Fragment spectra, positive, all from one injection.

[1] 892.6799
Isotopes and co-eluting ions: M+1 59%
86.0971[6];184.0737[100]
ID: [M+H]+ of PC 44:5, C52H94NO8P. (p = 0.94). Retention time: 12.2 min.
Assigned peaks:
86.0971 C5H12N+
184.0737 C5H15NO4P+

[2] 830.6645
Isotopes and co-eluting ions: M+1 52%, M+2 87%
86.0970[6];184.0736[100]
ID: Lipid: PC 39:1 (C47H92NO8P, [M+H]+). Retention time: 12.2 min.
Assigned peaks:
86.0970 C5H12N+
184.0736 C5H15NO4P+

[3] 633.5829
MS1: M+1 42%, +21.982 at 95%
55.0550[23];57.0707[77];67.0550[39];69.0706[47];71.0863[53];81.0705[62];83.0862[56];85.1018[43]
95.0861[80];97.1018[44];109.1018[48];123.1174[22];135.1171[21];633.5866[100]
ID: Ion formula C41H77O4+; adduct and structure open. (p = 0.93). Retention time: 12.2 min.
Assigned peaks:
55.0550 C4H7+
57.0707 C4H9+
67.0550 C5H7+
69.0706 C5H9+
71.0863 C5H11+
81.0705 C6H9+
83.0862 C6H11+
85.1018 C6H13+
95.0861 C7H11+
97.1018 C7H13+
109.1018 C8H13+
123.1174 C9H15+
135.1171 C10H15+
633.5866 precursor

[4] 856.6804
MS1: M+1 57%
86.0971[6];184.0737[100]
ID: C49H95NO8P+; most likely C49H94NO8P as [M+H]+. No structure assigned. Class: Glycerophospholipids. (p = 0.99). Retention time: 12.3 min.
Assigned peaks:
86.0971 C5H12N+
184.0737 C5H15NO4P+

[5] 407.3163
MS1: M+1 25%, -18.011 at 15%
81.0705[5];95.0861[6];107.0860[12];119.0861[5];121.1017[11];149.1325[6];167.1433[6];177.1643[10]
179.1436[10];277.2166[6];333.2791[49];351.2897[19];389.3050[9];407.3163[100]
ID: Ion formula C25H43O4+; adduct and structure open. May be an in-source fragment. (p = 0.98). Retention time: 12.3 min.
Assigned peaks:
81.0705 C6H9+
95.0861 C7H11+
107.0860 C8H11+
119.0861 C9H11+
121.1017 C9H13+
149.1325 C11H17+
167.1433 C11H19O+
177.1643 C13H21+
179.1436 C12H19O+
277.2166 C18H29O2+
333.2791 C22H37O2+ (C3H6O2 lost)
351.2897 C22H39O3+ (C3H4O lost)
407.3163 precursor

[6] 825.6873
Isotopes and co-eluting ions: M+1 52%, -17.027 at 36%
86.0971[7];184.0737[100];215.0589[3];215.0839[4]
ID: Ion formula C48H94N2O6P+; adduct and structure open. (p = 0.99). Retention time: 12.3 min.
Assigned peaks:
86.0971 C5H12N+
184.0737 C5H15NO4P+
215.0839 C10H16O3P+

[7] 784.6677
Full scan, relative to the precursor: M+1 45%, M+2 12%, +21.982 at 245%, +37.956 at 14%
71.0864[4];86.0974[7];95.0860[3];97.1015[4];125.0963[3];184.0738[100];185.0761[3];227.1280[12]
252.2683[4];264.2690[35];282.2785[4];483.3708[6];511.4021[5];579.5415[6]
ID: Level 3: HexCer 18:1;O2/22:0 | C46H89NO8 | [M+H]+. Retention time: 12.3 min.
Assigned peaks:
71.0864 C5H11+
227.1280 C12H19O4+
264.2690 C18H34N+
483.3708 C28H51O6+
511.4021 C30H55O6+

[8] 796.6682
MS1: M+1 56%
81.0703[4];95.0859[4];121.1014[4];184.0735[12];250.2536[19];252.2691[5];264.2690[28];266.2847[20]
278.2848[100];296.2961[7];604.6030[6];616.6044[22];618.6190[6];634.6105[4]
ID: C47H90NO8+; most likely C47H89NO8 as [M+H]+. No structure assigned. (p = 0.92). Retention time: 12.3 min.
Assigned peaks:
121.1014 C9H13+
184.0735 C9H12O4+•
250.2536 C17H32N+
252.2691 C17H34N+
264.2690 C18H34N+
266.2847 C18H36N+
278.2848 C19H36N+
296.2961 C19H38NO+
616.6044 C41H78NO2+
618.6190 C41H80NO2+

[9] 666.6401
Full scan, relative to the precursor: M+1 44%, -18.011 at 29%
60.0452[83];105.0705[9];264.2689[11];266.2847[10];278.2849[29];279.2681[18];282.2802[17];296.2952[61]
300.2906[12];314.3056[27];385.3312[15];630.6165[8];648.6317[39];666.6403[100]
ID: Ion formula C42H84NO4+; adduct and structure open. (p = 1.00). Retention time: 12.3 min.
Assigned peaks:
60.0452 C2H6NO+
105.0705 C8H9+
264.2689 C18H34N+
266.2847 C18H36N+
278.2849 C19H36N+
282.2802 C18H36NO+
296.2952 C19H38NO+
300.2906 C18H38NO2+
314.3056 C19H40NO2+
648.6317 C42H82NO3+ (H2O lost)
666.6403 precursor

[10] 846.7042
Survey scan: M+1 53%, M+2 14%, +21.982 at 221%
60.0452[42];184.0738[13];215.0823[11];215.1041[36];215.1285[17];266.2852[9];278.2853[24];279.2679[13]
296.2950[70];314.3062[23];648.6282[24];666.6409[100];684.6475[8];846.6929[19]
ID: C48H96NO10+; most likely C48H95NO10 as [M+H]+. No structure assigned. (p = 0.97). Retention time: 12.3 min.
Assigned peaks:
60.0452 C2H6NO+
184.0738 C9H12O4+•
215.1285 C11H19O4+
266.2852 C18H36N+
278.2853 C19H36N+
296.2950 C19H38NO+
314.3062 C19H40NO2+
666.6409 C42H84NO4+

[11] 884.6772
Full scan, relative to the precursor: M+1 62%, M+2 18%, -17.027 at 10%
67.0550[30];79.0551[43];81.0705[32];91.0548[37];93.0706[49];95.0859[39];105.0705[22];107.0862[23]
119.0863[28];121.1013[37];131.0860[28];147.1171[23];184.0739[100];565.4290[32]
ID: Level 4: C57H90NO6+. Retention time: 12.4 min.
Assigned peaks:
67.0550 C5H7+
79.0551 C6H7+
81.0705 C6H9+
91.0548 C7H7+
93.0706 C7H9+
95.0859 C7H11+
105.0705 C8H9+
107.0862 C8H11+
119.0863 C9H11+
121.1013 C9H13+
131.0860 C10H11+
147.1171 C11H15+
184.0739 C9H12O4+•
565.4290 C37H57O4+

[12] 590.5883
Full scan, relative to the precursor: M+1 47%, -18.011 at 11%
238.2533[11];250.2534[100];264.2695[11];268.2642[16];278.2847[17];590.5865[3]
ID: Ion formula C39H76NO2+; adduct and structure open. (p = 1.00). Retention time: 12.4 min.
Assigned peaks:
238.2533 C16H32N+
250.2534 C17H32N+
264.2695 C18H34N+
268.2642 C17H34NO+
278.2847 C19H36N+
590.5865 precursor

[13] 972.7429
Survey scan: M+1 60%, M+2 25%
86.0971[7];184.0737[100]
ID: C58H103NO8P+; most likely C58H102NO8P as [M+H]+. No structure assigned. Class: Glycerophospholipids. (p = 1.00). Retention time: 12.4 min.
Assigned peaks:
86.0971 C5H12N+
184.0737 C5H15NO4P+

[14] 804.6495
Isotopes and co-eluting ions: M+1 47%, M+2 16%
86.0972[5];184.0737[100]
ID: Fragments are those of a phosphatidylcholine. Mass fits PC 37:0, C45H90NO8P, as [M+H]+. Retention time: 12.4 min.
Assigned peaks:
86.0972 C5H12N+
184.0737 C5H15NO4P+

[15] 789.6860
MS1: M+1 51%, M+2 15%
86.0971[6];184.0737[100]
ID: sphingomyelin; SM 40:0;O2; C45H93N2O6P; [M+H]+. Retention time: 12.4 min.
Assigned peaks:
86.0971 C5H12N+
184.0737 C5H15NO4P+

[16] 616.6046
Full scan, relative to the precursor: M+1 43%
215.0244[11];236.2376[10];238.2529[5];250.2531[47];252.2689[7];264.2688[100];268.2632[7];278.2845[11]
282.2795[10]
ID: Lipid: Cer 41:2;O2 (C41H79NO3, [M+H-H2O]+). Only the total of carbons and double bonds is known. Retention time: 12.4 min.
Assigned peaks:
236.2376 C16H30N+
250.2531 C17H32N+
252.2689 C17H34N+
264.2688 C18H34N+
278.2845 C19H36N+
282.2795 C18H36NO+

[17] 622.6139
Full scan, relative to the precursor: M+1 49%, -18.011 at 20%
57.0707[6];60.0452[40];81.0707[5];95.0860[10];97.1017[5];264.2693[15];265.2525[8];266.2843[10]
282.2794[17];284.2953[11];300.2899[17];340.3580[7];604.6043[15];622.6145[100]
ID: Head-group and chain ions give ceramide: Cer 18:1;O2/22:0, C40H79NO3, [M+H]+. Retention time: 12.4 min.
Assigned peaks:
57.0707 C4H9+
60.0452 C2H6NO+
81.0707 C6H9+
95.0860 C7H11+
97.1017 C7H13+
264.2693 C18H34N+
282.2794 C18H36NO+
284.2953 C18H38NO+
340.3580 C22H46NO+
604.6043 C40H78NO2+ (H2O lost)
622.6145 precursor

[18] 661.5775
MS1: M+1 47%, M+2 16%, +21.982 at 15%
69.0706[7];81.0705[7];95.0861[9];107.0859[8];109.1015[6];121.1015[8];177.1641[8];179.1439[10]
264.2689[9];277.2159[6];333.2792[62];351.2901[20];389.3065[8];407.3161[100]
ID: Ion formula probably C42H77O5+. (p = 0.69). Retention time: 12.5 min.
Assigned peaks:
69.0706 C5H9+
81.0705 C6H9+
95.0861 C7H11+
107.0859 C8H11+
109.1015 C8H13+
121.1015 C9H13+
177.1641 C13H21+
179.1439 C12H19O+
333.2792 C22H37O2+
351.2901 C22H39O3+
389.3065 C25H41O3+
407.3161 C25H43O4+

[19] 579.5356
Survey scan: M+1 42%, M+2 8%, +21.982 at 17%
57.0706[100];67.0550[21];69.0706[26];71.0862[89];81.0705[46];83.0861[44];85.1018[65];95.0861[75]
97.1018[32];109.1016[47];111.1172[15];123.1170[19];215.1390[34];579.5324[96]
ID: Precursor ion composition C37H71O4+; no structure assigned. Retention time: 12.5 min.
Assigned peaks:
57.0706 C4H9+
67.0550 C5H7+
69.0706 C5H9+
71.0862 C5H11+
81.0705 C6H9+
83.0861 C6H11+
85.1018 C6H13+
95.0861 C7H11+
97.1018 C7H13+
109.1016 C8H13+
111.1172 C8H15+
123.1170 C9H15+
579.5324 precursor

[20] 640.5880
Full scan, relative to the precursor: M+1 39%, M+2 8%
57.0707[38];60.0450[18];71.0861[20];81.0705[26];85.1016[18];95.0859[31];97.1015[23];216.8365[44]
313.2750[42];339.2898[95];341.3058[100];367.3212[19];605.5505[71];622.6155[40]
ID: Ion formula C39H78NO5+; adduct and structure open. (p = 1.00). Retention time: 12.5 min.
Assigned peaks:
57.0707 C4H9+
71.0861 C5H11+
81.0705 C6H9+
85.1016 C6H13+
95.0859 C7H11+
97.1015 C7H13+
313.2750 C19H37O3+
339.2898 C21H39O3+
341.3058 C21H41O3+
367.3212 C23H43O3+

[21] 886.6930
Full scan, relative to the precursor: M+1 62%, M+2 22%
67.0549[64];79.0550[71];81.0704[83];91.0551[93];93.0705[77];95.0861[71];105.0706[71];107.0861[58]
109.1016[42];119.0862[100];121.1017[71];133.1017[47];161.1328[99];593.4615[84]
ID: Ion formula C57H92NO6+; adduct and structure open. (p = 1.00). Retention time: 12.6 min.
Assigned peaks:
67.0549 C5H7+
79.0550 C6H7+
81.0704 C6H9+
91.0551 C7H7+
93.0705 C7H9+
95.0861 C7H11+
105.0706 C8H9+
107.0861 C8H11+
109.1016 C8H13+
119.0862 C9H11+
121.1017 C9H13+
133.1017 C10H13+
161.1328 C12H17+
593.4615 C42H59NO+•

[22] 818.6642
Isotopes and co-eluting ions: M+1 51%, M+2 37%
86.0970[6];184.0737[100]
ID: C46H93NO8P+; most likely C46H92NO8P as [M+H]+. No structure assigned. Class: Glycerophospholipids. (p = 0.99). Retention time: 12.6 min.
Assigned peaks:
86.0970 C5H12N+
184.0737 C5H15NO4P+

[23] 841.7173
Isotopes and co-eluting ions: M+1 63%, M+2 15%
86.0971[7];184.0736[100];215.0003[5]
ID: [M+H]+ of SM 44:2;O2, C49H97N2O6P. (p = 0.97). Retention time: 12.6 min.
Assigned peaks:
86.0971 C5H12N+
184.0736 C5H15NO4P+

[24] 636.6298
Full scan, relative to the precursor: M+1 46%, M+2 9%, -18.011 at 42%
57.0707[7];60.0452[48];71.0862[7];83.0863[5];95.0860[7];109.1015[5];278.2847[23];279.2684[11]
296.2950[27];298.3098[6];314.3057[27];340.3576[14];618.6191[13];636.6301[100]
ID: Ion formula C41H82NO3+; adduct and structure open. Class: Sphingolipids. (p = 1.00). Retention time: 12.6 min.
Assigned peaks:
57.0707 C4H9+
60.0452 C2H6NO+
71.0862 C5H11+
83.0863 C6H11+
95.0860 C7H11+
109.1015 C8H13+
278.2847 C19H36N+
279.2684 C19H35O+
296.2950 C19H38NO+
314.3057 C19H40NO2+
618.6191 C41H80NO2+ (H2O lost)
636.6301 precursor

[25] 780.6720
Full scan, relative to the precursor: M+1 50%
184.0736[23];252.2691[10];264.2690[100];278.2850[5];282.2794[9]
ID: C47H90NO7+; most likely C47H91NO8 as [M+H-H2O]+. No structure assigned. (p = 0.97). Retention time: 12.6 min.
Assigned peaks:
184.0736 C9H12O4+•
252.2691 C17H34N+
264.2690 C18H34N+
278.2850 C19H36N+
282.2794 C18H36NO+

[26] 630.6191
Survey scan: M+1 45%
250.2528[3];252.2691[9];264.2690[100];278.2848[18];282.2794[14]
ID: Ion formula C42H80NO2+; adduct and structure open. (p = 1.00). Retention time: 12.6 min.
Assigned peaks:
252.2691 C17H34N+
264.2690 C18H34N+
278.2848 C19H36N+
282.2794 C18H36NO+

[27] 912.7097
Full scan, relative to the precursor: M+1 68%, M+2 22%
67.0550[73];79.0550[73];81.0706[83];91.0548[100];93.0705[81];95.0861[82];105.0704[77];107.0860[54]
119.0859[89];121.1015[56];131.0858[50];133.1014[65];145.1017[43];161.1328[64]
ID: Ion formula probably C59H94NO6+. Retention time: 12.7 min.
Assigned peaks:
67.0550 C5H7+
79.0550 C6H7+
81.0706 C6H9+
91.0548 C7H7+
93.0705 C7H9+
95.0861 C7H11+
105.0704 C8H9+
107.0860 C8H11+
119.0859 C9H11+
121.1015 C9H13+
131.0858 C10H11+
133.1014 C10H13+
145.1017 C11H13+
161.1328 C12H17+

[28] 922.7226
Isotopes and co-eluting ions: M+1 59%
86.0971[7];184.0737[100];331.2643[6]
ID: [M+H]+ of PC 46:4, C54H100NO8P. (p = 1.00). Retention time: 12.7 min.
Assigned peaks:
86.0971 C5H12N+
184.0737 C5H15NO4P+
331.2643 C22H35O2+

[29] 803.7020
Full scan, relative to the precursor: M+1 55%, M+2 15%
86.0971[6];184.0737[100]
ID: sphingomyelin; SM 41:0;O2; C46H95N2O6P; [M+H]+. Sum composition; the individual chains are not resolved. Retention time: 12.7 min.
Assigned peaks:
86.0971 C5H12N+
184.0737 C5H15NO4P+

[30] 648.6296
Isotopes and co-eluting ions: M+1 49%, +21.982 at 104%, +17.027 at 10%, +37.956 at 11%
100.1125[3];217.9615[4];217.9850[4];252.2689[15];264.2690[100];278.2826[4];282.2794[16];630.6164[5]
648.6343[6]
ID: Lipid: Cer 18:1;O2/24:1 (C42H81NO3, [M+H]+). Retention time: 12.7 min.
Assigned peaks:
252.2689 C17H34N+
264.2690 C18H34N+
282.2794 C18H36NO+
648.6343 precursor

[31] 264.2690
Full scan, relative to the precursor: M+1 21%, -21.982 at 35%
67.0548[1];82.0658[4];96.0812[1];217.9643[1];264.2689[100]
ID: Ion formula C18H34N+; adduct and structure open. (p = 0.99). Retention time: 12.7 min.
Chance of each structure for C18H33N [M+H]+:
2-methyl-3-tridecyl-1H-pyrrole, CCCCCCCCCCCCCc1cc[nH]c1C 0.09
CCCCCCCCCCCCCc1c[nH]cc1C (in silico) 0.03
something else 0.88
Assigned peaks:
67.0548 C5H7+
82.0658 C5H8N+
96.0812 C6H10N+
264.2689 precursor

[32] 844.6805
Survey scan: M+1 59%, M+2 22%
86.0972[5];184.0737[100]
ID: phosphatidylcholine; PC 40:1; C48H94NO8P; [M+H]+. Sum composition; the individual chains are not resolved. Retention time: 12.7 min.
Assigned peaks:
86.0972 C5H12N+
184.0737 C5H15NO4P+

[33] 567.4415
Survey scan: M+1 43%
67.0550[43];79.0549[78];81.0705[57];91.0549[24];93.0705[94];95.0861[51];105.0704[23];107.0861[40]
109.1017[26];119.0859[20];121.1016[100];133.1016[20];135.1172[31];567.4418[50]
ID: Ion formula C37H59O4+; adduct and structure open. (p = 0.99). Retention time: 12.7 min.
Assigned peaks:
67.0550 C5H7+
79.0549 C6H7+
81.0705 C6H9+
91.0549 C7H7+
93.0705 C7H9+
95.0861 C7H11+
105.0704 C8H9+
107.0861 C8H11+
109.1017 C8H13+
119.0859 C9H11+
121.1016 C9H13+
133.1016 C10H13+
135.1172 C10H15+
567.4418 precursor

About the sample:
Species: Danio rerio
Instrument: Thermo Q Exactive HF-X Orbitrap
Study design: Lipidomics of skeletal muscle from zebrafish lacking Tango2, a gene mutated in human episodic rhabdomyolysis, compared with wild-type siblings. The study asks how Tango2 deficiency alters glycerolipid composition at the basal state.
Run details: material: muscle; time: 4 weeks; method: reversed phase C18, positive/negative switching, lipidomics; genotype: tango2 mutant; chromatography: Reversed phase; ACQUITY UPLC BEH C18 (100 x 2.1mm,1.7um)
Data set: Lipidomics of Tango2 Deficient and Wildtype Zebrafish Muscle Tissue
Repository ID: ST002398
